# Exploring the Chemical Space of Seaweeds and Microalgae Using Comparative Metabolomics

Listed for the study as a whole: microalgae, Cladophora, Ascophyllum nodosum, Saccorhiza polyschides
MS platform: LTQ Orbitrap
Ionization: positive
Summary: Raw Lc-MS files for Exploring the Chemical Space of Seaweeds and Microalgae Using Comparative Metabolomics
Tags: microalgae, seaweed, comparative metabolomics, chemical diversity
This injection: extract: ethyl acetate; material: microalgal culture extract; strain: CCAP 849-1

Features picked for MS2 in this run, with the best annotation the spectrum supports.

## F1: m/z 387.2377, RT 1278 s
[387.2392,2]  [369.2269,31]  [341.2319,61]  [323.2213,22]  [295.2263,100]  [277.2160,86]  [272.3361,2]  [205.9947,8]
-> Ion C20H35O7+, likely [M+H]+ of C20H34O7; structure open. Confidence 0.91.
Peaks: 277.2160 C18H29O2+; 295.2263 C18H31O3+ (C2H4O4 lost); 323.2213 C19H31O4+ (CH2O2 + H2O lost); 341.2319 C19H33O5+ (CH2O2 lost); 369.2269 C20H33O6+ (H2O lost); 387.2392 C20H35O7+ precursor

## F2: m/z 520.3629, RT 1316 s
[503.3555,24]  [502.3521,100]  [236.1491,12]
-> Formula only (level 4): ion C30H50NO6+; adduct uncertain.
Peaks: 236.1491 C10H22NO5+; 502.3521 C30H48NO5+ (H2O lost)

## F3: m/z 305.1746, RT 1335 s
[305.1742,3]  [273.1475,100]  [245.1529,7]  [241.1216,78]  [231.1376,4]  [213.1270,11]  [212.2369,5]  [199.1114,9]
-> Ion formula C18H25O4+; adduct and structure open. Confidence 1.00.
Peaks: 199.1114 C14H15O+; 213.1270 C15H17O+ (C3H8O3 lost); 241.1216 C16H17O2+ (C2H8O2 lost); 245.1529 C16H21O2+ (C2H4O2 lost); 273.1475 C17H21O3+ (CH4O lost); 305.1742 C18H25O4+ precursor

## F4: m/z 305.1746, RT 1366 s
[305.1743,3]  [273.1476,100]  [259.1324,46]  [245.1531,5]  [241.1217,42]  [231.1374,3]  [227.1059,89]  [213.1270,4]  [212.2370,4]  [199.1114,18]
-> Ion formula C18H25O4+; adduct and structure open. Confidence 1.00.
Peaks: 199.1114 C14H15O+; 227.1059 C15H15O2+ (C3H10O2 lost); 241.1217 C16H17O2+ (C2H8O2 lost); 245.1531 C16H21O2+ (C2H4O2 lost); 259.1324 C16H19O3+ (C2H6O lost); 273.1476 C17H21O3+ (CH4O lost); 305.1743 C18H25O4+ precursor

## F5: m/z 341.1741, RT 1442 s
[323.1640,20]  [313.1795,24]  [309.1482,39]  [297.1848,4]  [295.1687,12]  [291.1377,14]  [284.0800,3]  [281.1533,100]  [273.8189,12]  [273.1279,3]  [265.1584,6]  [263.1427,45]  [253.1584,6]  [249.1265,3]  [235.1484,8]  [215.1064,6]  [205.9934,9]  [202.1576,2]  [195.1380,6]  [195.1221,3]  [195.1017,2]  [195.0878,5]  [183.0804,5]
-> Tentative composition C21H25O4+. Confidence 0.61.
Peaks: 183.0804 C13H11O+; 195.1380 C12H19O2+; 215.1064 C14H15O2+; 235.1484 C18H19+; 253.1584 C18H21O+ (C3H4O3 lost); 263.1427 C19H19O+ (C2H6O3 lost); 265.1584 C19H21O+ (C2H4O3 lost); 281.1533 C19H21O2+ (C2H4O2 lost); 291.1377 C20H19O2+ (CH6O2 lost); 295.1687 C20H23O2+ (CH2O2 lost); 309.1482 C20H21O3+ (CH4O lost); 313.1795 C20H25O3+ (CO lost); 323.1640 C21H23O3+ (H2O lost)

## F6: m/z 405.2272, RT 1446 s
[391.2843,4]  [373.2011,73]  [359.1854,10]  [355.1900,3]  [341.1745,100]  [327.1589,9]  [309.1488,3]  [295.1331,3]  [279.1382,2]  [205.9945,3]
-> Ion C23H33O6+, likely [M+H]+ of C23H32O6; structure open. Confidence 0.86.
Peaks: 327.1589 C20H23O4+ (C3H10O2 lost); 341.1745 C21H25O4+ (C2H8O2 lost); 359.1854 C21H27O5+ (C2H6O lost); 373.2011 C22H29O5+ (CH4O lost)
Ranked candidates for C23H32O6 [M+H]+: COCc1cc(C(C)(C)c2cc(COC)c(O)c(COC)c2)cc(COC)c1O 37%; COCc1cc(CC(C)c2cc(COC)c(O)c(COC)c2)cc(COC)c1O 5%; CCC(c1cc(COC)c(O)c(COC)c1)c1cc(COC)c(O)c(COC)c1 4%; none of these 54%

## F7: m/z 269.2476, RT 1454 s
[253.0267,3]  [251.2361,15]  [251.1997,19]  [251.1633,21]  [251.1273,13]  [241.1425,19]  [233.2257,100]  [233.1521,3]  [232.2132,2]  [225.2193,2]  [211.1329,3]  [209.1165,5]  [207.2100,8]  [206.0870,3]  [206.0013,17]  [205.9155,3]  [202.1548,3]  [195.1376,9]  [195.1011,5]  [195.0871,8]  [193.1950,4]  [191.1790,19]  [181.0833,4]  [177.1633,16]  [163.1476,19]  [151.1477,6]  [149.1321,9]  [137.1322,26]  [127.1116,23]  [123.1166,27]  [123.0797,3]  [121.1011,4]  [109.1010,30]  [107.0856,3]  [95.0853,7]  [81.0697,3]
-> Ion C17H33O2+, likely [M+H]+ of C17H32O2; structure open. Confidence 0.91.
Peaks: 95.0853 C7H11+; 109.1010 C8H13+; 121.1011 C9H13+; 123.1166 C9H15+; 127.1116 C8H15O+; 137.1322 C10H17+; 151.1477 C11H19+; 191.1790 C14H23+ (C3H10O2 lost); 193.1950 C14H25+ (C3H8O2 lost); 207.2100 C15H27+ (C2H6O2 lost); 233.2257 C17H29+ (2 H2O lost); 251.2361 C17H31O+ (H2O lost)
Ranked candidates for C17H32O2 [M+H]+: CC1CC(C(C)(C)C2CCC(O)C(C)C2)CCC1O 7%; CC(O)CC1C(C)(O)CCC2C(C)(C)CCCC21C 6%; CCC1(O)CCC2C(C)(C)CCCC2(C)C1CCO 3%; none of these 84%

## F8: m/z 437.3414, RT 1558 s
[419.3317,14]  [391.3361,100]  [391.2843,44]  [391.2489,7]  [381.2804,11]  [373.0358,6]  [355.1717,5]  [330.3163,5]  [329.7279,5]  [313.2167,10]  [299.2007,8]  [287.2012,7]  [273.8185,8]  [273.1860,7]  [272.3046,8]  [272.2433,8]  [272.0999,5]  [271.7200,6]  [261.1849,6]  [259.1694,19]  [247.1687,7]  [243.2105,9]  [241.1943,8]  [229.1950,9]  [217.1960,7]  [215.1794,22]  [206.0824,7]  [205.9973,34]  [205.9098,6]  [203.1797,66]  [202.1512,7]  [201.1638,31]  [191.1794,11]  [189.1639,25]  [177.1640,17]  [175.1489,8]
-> Ion formula C30H45O2+; adduct and structure open. May be an in-source fragment. Confidence 1.00.
Peaks: 175.1489 C13H19+; 177.1640 C13H21+; 189.1639 C14H21+; 191.1794 C14H23+; 201.1638 C15H21+; 203.1797 C15H23+; 215.1794 C16H23+; 217.1960 C16H25+; 229.1950 C17H25+; 241.1943 C18H25+; 243.2105 C18H27+; 247.1687 C16H23O2+; 259.1694 C17H23O2+; 261.1849 C17H25O2+; 287.2012 C19H27O2+; 299.2007 C20H27O2+; 313.2167 C21H29O2+; 391.3361 C29H43+ (CH2O2 lost); 419.3317 C30H43O+ (H2O lost)

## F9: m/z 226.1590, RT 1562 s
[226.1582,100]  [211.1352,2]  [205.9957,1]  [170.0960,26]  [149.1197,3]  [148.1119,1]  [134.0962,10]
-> Ion formula C16H20N+; adduct and structure open. Class: Benzene and substituted derivatives. Confidence 1.00.
Peaks: 134.0962 C9H12N+ (C7H8 lost); 170.0960 C12H12N+ (C4H8 lost); 226.1582 C16H20N+ precursor

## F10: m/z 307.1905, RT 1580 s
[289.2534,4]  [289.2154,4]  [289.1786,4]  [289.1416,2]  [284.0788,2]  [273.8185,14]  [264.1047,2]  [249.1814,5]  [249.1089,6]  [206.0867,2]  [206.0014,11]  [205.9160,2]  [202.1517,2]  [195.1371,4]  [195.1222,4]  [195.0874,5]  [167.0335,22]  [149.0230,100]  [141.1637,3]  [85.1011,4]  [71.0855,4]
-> Ion C18H27O4+, likely [M+H]+ of C18H26O4; structure open. Class: Benzene and substituted derivatives. Confidence 0.98.
Peaks: 71.0855 C5H11+; 85.1011 C6H13+; 149.0230 C8H5O3+; 167.0335 C8H7O4+; 195.1371 C12H19O2+

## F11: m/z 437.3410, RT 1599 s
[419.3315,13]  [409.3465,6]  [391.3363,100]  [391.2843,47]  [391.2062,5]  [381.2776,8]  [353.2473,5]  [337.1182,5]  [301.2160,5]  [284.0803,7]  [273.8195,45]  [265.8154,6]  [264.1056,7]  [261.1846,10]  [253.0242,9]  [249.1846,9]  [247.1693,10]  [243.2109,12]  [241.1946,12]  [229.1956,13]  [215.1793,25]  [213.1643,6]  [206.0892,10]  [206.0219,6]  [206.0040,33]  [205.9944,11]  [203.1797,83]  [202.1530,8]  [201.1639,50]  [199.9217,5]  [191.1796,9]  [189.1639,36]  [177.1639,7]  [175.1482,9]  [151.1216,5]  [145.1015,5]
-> Ion formula C30H45O2+; adduct and structure open. May be an in-source fragment. Confidence 1.00.
Peaks: 145.1015 C11H13+; 175.1482 C13H19+; 177.1639 C13H21+; 189.1639 C14H21+; 191.1796 C14H23+; 201.1639 C15H21+; 203.1797 C15H23+; 213.1643 C16H21+; 215.1793 C16H23+; 229.1956 C17H25+; 241.1946 C18H25+; 243.2109 C18H27+; 247.1693 C16H23O2+; 249.1846 C16H25O2+; 261.1846 C17H25O2+; 301.2160 C20H29O2+; 353.2473 C24H33O2+ (C6H12 lost); 391.3363 C29H43+ (CH2O2 lost); 409.3465 C29H45O+ (CO lost); 419.3315 C30H43O+ (H2O lost)

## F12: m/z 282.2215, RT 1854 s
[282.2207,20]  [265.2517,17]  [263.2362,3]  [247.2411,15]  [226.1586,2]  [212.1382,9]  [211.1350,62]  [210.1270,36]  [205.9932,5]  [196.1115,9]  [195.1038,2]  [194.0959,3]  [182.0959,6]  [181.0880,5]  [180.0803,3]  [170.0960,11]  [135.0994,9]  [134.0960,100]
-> Ion C20H28N+, likely [M+H]+ of C20H27N; structure open. Class: Benzene and substituted derivatives. Confidence 0.97.
Peaks: 134.0960 C9H12N+; 170.0960 C12H12N+; 182.0959 C13H12N+; 196.1115 C14H14N+ (C6H14 lost); 210.1270 C15H16N+ (C5H12 lost); 211.1350 C15H17N+•; 282.2207 C20H28N+ precursor
Ranked candidates for C20H27N [M+H]+: N-phenyl-4-(2,4,4-trimethylpentan-2-yl)aniline, CC(C)(C)CC(C)(C)c1ccc(Nc2ccccc2)cc1 32%; DBDPA, CC(C)(C)c1ccc(Nc2ccc(C(C)(C)C)cc2)cc1 4%; none of these 64%

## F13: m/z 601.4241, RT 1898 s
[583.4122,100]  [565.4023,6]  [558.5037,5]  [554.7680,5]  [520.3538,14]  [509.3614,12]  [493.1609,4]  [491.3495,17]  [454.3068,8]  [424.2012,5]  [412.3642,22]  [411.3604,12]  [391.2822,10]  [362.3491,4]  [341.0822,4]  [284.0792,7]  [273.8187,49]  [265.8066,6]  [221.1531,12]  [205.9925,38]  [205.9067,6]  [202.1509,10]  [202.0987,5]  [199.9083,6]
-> No annotation.

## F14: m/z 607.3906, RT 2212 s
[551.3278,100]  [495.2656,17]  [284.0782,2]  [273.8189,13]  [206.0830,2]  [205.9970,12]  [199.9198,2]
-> Not annotated.

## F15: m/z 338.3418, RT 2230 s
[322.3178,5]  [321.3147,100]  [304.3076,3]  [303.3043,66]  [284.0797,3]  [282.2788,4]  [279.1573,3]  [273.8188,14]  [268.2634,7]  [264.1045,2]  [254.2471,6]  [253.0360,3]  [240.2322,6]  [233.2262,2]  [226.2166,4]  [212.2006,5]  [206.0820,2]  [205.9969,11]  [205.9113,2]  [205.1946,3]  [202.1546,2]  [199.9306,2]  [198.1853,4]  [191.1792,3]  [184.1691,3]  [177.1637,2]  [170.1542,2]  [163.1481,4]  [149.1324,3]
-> Ion formula C22H44NO+; adduct and structure open. Confidence 1.00.
Peaks: 212.2006 C13H26NO+; 226.2166 C14H28NO+; 240.2322 C15H30NO+ (C7H14 lost); 254.2471 C16H32NO+ (C6H12 lost); 268.2634 C17H34NO+ (C5H10 lost); 303.3043 C22H39+ (H2O + NH3 lost); 321.3147 C22H41O+ (NH3 lost)

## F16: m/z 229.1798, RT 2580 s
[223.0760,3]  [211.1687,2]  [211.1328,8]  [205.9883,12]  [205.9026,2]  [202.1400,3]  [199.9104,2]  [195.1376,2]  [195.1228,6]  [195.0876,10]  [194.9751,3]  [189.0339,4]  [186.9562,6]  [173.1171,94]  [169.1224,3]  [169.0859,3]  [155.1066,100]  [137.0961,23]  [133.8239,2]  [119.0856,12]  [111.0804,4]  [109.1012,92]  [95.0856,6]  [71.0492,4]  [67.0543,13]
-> Ion C13H25O3+, likely [M+H]+ of C13H24O3; structure open. Confidence 0.71.
Peaks: 67.0543 C5H7+; 95.0856 C7H11+; 109.1012 C8H13+; 119.0856 C9H11+; 155.1066 C9H15O2+ (C4H10O lost); 173.1171 C9H17O3+ (C4H8 lost)
